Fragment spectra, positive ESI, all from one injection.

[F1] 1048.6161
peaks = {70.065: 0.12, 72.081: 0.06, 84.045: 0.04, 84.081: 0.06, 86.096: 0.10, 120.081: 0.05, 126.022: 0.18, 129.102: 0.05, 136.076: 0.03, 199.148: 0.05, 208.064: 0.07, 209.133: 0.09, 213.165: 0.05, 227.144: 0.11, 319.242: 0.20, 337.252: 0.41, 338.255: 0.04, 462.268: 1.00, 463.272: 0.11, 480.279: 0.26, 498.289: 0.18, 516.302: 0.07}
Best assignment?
Composition C52H94N3O14S2+; not identified further. Another ion of the same compound would help confirm this. RT 4.2 min.
Fragment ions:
480.279 C26H42NO5S+
227.144 C16H19O+
213.165 C16H21+
208.064 C7H14NO4S+
199.148 C15H19+
129.102 C6H13N2O+
126.022 C2H8NO3S+
120.081 C8H10N+
86.096 C5H12N+
84.081 C5H10N+
84.045 C4H6NO+
72.081 C4H10N+
70.065 C4H8N+

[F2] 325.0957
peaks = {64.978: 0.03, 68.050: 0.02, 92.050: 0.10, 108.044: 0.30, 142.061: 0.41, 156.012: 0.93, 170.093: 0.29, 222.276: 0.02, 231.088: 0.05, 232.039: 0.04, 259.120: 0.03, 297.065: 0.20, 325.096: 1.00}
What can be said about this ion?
Likely formula C13H16N4O4S ([M+H]+, ion C13H17N4O4S+). RT 4.0 min.
Candidates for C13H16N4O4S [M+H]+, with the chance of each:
CCOc1nc(NS(=O)(=O)c2ccc(N)cc2)cc(OC)n1 (in silico), p=9%
CCOc1cc(NS(=O)(=O)c2ccc(N)cc2)nc(OC)n1 (in silico), p=5%
CCOc1cc(OC)nc(NS(=O)(=O)c2ccc(N)cc2)n1 (in silico), p=3%
none of these, p=83%
Fragment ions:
325.096 precursor
297.065 C11H13N4O4S+ (C2H4 lost)
231.088 C11H11N4O2+ (C2H6O2S lost)
170.093 C7H12N3O2+
156.012 C6H6NO2S+
142.061 C5H8N3O2+
108.044 C6H6NO+
92.050 C6H6N+

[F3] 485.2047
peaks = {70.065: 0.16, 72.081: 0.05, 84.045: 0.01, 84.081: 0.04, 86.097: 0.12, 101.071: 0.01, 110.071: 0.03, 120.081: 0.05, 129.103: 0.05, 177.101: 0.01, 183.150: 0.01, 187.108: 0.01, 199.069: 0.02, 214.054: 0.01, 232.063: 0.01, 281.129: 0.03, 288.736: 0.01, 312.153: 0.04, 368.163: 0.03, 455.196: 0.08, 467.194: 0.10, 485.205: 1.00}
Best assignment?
Ion C22H26FN8O4+; neutral C22H25FN8O4, RDBE 14; structure open. RT 3.0 min.
Fragment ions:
485.205 precursor
467.194 C22H24FN8O3+ (H2O lost)
455.196 C21H24FN8O3+ (CH2O lost)
187.108 C8H15N2O3+
183.150 C10H19N2O+
129.103 C6H13N2O+
110.071 C5H8N3+
86.097 C5H12N+
84.081 C5H10N+
84.045 C4H6NO+
72.081 C4H10N+
70.065 C4H8N+

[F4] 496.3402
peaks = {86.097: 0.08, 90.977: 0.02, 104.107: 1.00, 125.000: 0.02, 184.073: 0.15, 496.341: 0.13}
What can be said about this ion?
Composition C24H51NO7P+; not identified further. Likely class: Glycerophospholipids. RT 5.5 min.
Fragment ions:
496.341 precursor
184.073 C5H15NO4P+
104.107 C5H14NO+
86.097 C5H12N+

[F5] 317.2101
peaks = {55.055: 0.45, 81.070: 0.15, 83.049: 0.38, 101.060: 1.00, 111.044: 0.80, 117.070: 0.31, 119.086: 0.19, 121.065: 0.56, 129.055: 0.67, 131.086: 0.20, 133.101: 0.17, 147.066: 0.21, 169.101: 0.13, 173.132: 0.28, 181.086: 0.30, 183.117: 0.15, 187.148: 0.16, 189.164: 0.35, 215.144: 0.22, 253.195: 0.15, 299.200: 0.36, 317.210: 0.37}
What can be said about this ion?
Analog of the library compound (CCC=CCC(O)C=CC1C(O)CC2OC(=CCCCC(=O)O)CC21); mass difference -34.0055, -H2O2. So [M+H]+ of C20H28O3. The formula is firmer than the structure. RT 3.9 min.
Fragment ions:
317.210 precursor
299.200 C20H27O2+ (H2O lost)
187.148 C14H19+
181.086 C10H13O3+
169.101 C13H13+
131.086 C10H11+
129.055 C6H9O3+
121.065 C8H9O+
119.086 C9H11+
117.070 C9H9+
111.044 C6H7O2+
101.060 C5H9O2+
83.049 C5H7O+
81.070 C6H9+
55.055 C4H7+

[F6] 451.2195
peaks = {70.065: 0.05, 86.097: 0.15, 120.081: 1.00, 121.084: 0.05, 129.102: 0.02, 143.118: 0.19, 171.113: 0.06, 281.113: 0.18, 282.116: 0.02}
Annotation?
Likely formula C21H30N4O7 ([M+H]+, ion C21H31N4O7+). Likely class: Polypeptides. RT 2.9 min.
Fragment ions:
281.113 C13H17N2O5+
171.113 C8H15N2O2+
143.118 C7H15N2O+
120.081 C8H10N+
86.097 C5H12N+
70.065 C4H8N+

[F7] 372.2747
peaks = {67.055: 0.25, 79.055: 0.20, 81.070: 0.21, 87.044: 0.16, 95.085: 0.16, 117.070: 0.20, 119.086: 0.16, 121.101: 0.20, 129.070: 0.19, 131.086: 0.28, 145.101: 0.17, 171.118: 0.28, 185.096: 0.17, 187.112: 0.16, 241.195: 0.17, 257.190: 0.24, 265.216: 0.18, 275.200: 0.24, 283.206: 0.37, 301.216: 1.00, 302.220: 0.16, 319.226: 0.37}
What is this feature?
Formula C20H34O5, ion [M+NH4]+. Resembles dinoprost (CCCCCC(O)C=CC1C(O)CC(O)C1CC=CCCCC(=O)O) but not peak for peak; possibly an isomer. RT 4.4 min.
Fragment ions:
319.226 C20H31O3+ (2 H2O + NH3 lost)
301.216 C20H29O2+ (H9NO3 lost)
283.206 C20H27O+ (H11NO4 lost)
265.216 C17H29O2+
257.190 C18H25O+
241.195 C18H25+
187.112 C13H15O+
185.096 C13H13O+
171.118 C13H15+
145.101 C11H13+
131.086 C10H11+
129.070 C10H9+
121.101 C9H13+
119.086 C9H11+
117.070 C9H9+
95.085 C7H11+
81.070 C6H9+
79.055 C6H7+
67.055 C5H7+

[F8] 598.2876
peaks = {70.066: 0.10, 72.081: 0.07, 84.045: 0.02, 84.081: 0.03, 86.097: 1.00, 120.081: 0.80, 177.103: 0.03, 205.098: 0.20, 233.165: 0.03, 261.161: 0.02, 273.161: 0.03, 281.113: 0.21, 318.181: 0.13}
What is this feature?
Composition C30H40N5O8+; not identified further. RT 3.6 min.
Fragment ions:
318.181 C17H24N3O3+
281.113 C13H17N2O5+
205.098 C11H13N2O2+
120.081 C8H10N+
86.097 C5H12N+
72.081 C4H10N+
70.066 C4H8N+

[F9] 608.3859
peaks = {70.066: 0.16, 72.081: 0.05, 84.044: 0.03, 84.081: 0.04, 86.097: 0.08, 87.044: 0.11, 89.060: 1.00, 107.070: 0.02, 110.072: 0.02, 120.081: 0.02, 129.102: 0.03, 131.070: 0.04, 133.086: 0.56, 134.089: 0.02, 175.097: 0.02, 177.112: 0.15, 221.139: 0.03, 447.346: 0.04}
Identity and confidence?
Composition C26H58NO14+; not identified further. RT 3.0 min.
Fragment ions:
177.112 C8H17O4+
133.086 C6H13O3+
131.070 C6H11O3+
89.060 C4H9O2+
87.044 C4H7O2+

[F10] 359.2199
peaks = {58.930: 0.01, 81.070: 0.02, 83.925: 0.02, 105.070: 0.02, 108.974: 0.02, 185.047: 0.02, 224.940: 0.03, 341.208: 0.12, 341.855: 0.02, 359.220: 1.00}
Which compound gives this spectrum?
Composition C20H32NaO4+; not identified further. RT 5.4 min.
Fragment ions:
359.220 precursor
341.208 C20H30NaO3+ (H2O lost)
105.070 C8H9+
81.070 C6H9+

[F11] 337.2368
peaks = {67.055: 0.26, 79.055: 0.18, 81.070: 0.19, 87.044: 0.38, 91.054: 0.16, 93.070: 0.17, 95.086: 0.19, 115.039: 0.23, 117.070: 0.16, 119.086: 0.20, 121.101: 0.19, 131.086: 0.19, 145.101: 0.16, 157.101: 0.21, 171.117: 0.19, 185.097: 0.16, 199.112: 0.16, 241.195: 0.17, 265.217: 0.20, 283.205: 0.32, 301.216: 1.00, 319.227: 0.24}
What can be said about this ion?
Composition C20H33O4+; not identified further. RT 4.4 min.
Candidates, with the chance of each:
dinoprost, CCCCCC(O)C=CC1C(O)CC(O)C1CC=CCCCC(=O)O as [M+H-H2O]+, p=30%
PGB1, CCCCCC(O)C=CC1=C(CCCCCCC(=O)O)C(=O)CC1 as [M+H]+, p=26%
Prostaglandin F2-alpha 1,11-lactone, CCCCCC(O)C=CC1C2CC(O)C1CC=CCCCC(=O)O2 as [M+H]+, p=4%
none of these, p=40%
Fragment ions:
319.227 C20H31O3+ (H2O lost)
301.216 C20H29O2+ (2 H2O lost)
283.205 C20H27O+ (3 H2O lost)
265.217 C17H29O2+ (C3H4O2 lost)
241.195 C18H25+ (C2H8O4 lost)
185.097 C13H13O+
171.117 C13H15+
157.101 C12H13+
145.101 C11H13+
131.086 C10H11+
121.101 C9H13+
119.086 C9H11+
117.070 C9H9+
115.039 C5H7O3+
95.086 C7H11+
93.070 C7H9+
91.054 C7H7+
87.044 C4H7O2+
81.070 C6H9+
79.055 C6H7+
67.055 C5H7+

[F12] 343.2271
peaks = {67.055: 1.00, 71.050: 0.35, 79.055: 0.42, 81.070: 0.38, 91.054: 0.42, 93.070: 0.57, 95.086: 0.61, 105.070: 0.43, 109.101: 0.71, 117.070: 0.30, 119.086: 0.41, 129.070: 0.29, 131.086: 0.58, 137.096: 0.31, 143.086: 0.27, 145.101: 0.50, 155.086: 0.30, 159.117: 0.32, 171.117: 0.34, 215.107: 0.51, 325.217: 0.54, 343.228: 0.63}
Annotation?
Composition C22H31O3+; not identified further. RT 5.1 min.
Fragment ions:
343.228 precursor
325.217 C22H29O2+ (H2O lost)
215.107 C14H15O2+
171.117 C13H15+
159.117 C12H15+
155.086 C12H11+
145.101 C11H13+
143.086 C11H11+
137.096 C9H13O+
131.086 C10H11+
129.070 C10H9+
119.086 C9H11+
117.070 C9H9+
109.101 C8H13+
105.070 C8H9+
95.086 C7H11+
93.070 C7H9+
91.054 C7H7+
81.070 C6H9+
79.055 C6H7+
71.050 C4H7O+
67.055 C5H7+

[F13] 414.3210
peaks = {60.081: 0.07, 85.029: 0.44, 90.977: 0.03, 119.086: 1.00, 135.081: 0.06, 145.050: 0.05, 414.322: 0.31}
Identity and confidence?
Lipid: CAR 16:1;O (C23H43NO5, [M+H]+). RT 5.5 min.
Fragment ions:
414.322 precursor
145.050 C6H9O4+
135.081 C9H11O+
119.086 C9H11+
85.029 C4H5O2+
60.081 C3H10N+

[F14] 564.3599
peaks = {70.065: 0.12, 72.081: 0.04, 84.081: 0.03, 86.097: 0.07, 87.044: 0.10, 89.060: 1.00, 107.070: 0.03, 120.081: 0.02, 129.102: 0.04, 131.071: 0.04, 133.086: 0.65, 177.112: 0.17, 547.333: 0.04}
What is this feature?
Composition C24H54NO13+; not identified further. Likely class: Organooxygen compounds. RT 3.0 min.
Fragment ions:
547.333 C24H51O13+ (NH3 lost)
177.112 C8H17O4+
133.086 C6H13O3+
89.060 C4H9O2+
87.044 C4H7O2+

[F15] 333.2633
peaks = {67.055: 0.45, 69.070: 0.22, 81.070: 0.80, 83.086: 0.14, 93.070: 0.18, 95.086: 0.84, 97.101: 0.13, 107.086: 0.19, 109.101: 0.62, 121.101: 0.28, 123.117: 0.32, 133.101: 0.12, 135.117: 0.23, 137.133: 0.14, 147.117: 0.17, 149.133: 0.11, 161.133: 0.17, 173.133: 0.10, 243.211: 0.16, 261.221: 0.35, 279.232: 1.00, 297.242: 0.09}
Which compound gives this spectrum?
Likely formula C18H36O5 ([M+H]+, ion C18H37O5+). Likely class: Fatty Acyls. RT 4.3 min.
Candidates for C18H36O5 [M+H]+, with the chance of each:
CCCCCC(O)C(O)CC(O)CCCCCCCCC(=O)O (in silico), p=5%
9,10,13-trihydroxystearic acid, CCCCCC(O)CCC(O)C(O)CCCCCCCC(=O)O, p=4%
9,12,13-trihydroxyoctadecanoic acid, CCCCCC(O)C(O)CCC(O)CCCCCCCC(=O)O (in silico), p=3%
none of these, p=88%
Fragment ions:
297.242 C18H33O3+ (2 H2O lost)
279.232 C18H31O2+ (3 H2O lost)
261.221 C18H29O+ (H8O4 lost)
243.211 C18H27+ (H10O5 lost)
173.133 C13H17+
161.133 C12H17+
149.133 C11H17+
147.117 C11H15+
137.133 C10H17+
135.117 C10H15+
133.101 C10H13+
123.117 C9H15+
121.101 C9H13+
109.101 C8H13+
107.086 C8H11+
97.101 C7H13+
95.086 C7H11+
93.070 C7H9+
83.086 C6H11+
81.070 C6H9+
69.070 C5H9+
67.055 C5H7+

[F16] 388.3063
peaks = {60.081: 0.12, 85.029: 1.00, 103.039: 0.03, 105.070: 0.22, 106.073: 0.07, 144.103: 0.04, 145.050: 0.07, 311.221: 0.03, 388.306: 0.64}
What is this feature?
[M+H]+ of CAR 14:0;O, C21H41NO5 (rule-based lipid annotation). Only the carbons, unsaturation and extra oxygens of the chain are known. RT 5.3 min.
Fragment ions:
388.306 precursor
145.050 C6H9O4+
105.070 C8H9+
85.029 C4H5O2+
60.081 C3H10N+

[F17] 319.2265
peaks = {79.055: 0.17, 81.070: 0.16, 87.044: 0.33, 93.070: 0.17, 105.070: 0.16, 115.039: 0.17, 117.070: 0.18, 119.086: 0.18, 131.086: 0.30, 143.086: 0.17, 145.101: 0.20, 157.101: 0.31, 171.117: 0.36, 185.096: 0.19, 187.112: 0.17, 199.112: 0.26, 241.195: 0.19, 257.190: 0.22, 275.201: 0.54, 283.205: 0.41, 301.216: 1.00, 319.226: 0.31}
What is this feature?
Composition C20H31O3+; not identified further. RT 4.4 min.
Fragment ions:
319.226 precursor
301.216 C20H29O2+ (H2O lost)
283.205 C20H27O+ (2 H2O lost)
275.201 C18H27O2+ (C2H4O lost)
257.190 C18H25O+ (C2H6O2 lost)
241.195 C18H25+ (C2H6O3 lost)
187.112 C13H15O+
171.117 C13H15+
157.101 C12H13+
145.101 C11H13+
143.086 C11H11+
131.086 C10H11+
119.086 C9H11+
117.070 C9H9+
115.039 C5H7O3+
105.070 C8H9+
93.070 C7H9+
87.044 C4H7O2+
81.070 C6H9+
79.055 C6H7+

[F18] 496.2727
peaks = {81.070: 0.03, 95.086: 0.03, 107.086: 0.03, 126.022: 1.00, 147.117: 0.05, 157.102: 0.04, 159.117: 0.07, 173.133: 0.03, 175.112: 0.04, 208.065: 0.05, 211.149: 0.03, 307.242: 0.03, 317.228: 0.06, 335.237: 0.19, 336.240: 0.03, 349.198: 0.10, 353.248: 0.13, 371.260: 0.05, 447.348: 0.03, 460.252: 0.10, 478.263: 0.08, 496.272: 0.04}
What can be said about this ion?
Likely formula C26H41NO6S ([M+H]+, ion C26H42NO6S+). RT 3.9 min.
Fragment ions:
496.272 precursor
478.263 C26H40NO5S+ (H2O lost)
460.252 C26H38NO4S+ (2 H2O lost)
371.260 C24H35O3+
353.248 C24H33O2+
349.198 C24H29S+
335.237 C24H31O+
317.228 C24H29+
159.117 C12H15+
157.102 C12H13+
147.117 C11H15+
126.022 C2H8NO3S+

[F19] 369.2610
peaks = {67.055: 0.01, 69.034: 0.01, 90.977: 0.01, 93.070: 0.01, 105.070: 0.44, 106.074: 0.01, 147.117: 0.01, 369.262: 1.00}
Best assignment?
Likely formula C19H38O5 ([M+Na]+, ion C19H38NaO5+). Another ion of the same compound would help confirm this. RT 5.0 min.
Fragment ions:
369.262 precursor
105.070 C8H9+

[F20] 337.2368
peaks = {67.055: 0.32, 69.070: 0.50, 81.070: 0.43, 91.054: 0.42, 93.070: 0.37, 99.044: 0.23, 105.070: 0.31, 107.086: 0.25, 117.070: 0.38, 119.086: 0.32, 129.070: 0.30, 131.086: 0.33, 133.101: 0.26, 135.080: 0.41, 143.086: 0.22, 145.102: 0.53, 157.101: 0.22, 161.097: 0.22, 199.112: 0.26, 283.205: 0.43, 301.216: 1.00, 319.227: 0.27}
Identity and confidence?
Likely formula C20H32O4 ([M+H]+, ion C20H33O4+). RT 5.1 min.
Candidates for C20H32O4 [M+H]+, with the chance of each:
PGB1, CCCCCC(O)C=CC1=C(CCCCCCC(=O)O)C(=O)CC1, p=11%
none of these, p=89%
Fragment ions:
319.227 C20H31O3+ (H2O lost)
301.216 C20H29O2+ (2 H2O lost)
283.205 C20H27O+ (3 H2O lost)
161.097 C11H13O+
157.101 C12H13+
145.102 C11H13+
143.086 C11H11+
135.080 C9H11O+
133.101 C10H13+
131.086 C10H11+
129.070 C10H9+
119.086 C9H11+
117.070 C9H9+
107.086 C8H11+
105.070 C8H9+
99.044 C5H7O2+
93.070 C7H9+
91.054 C7H7+
81.070 C6H9+
69.070 C5H9+
67.055 C5H7+
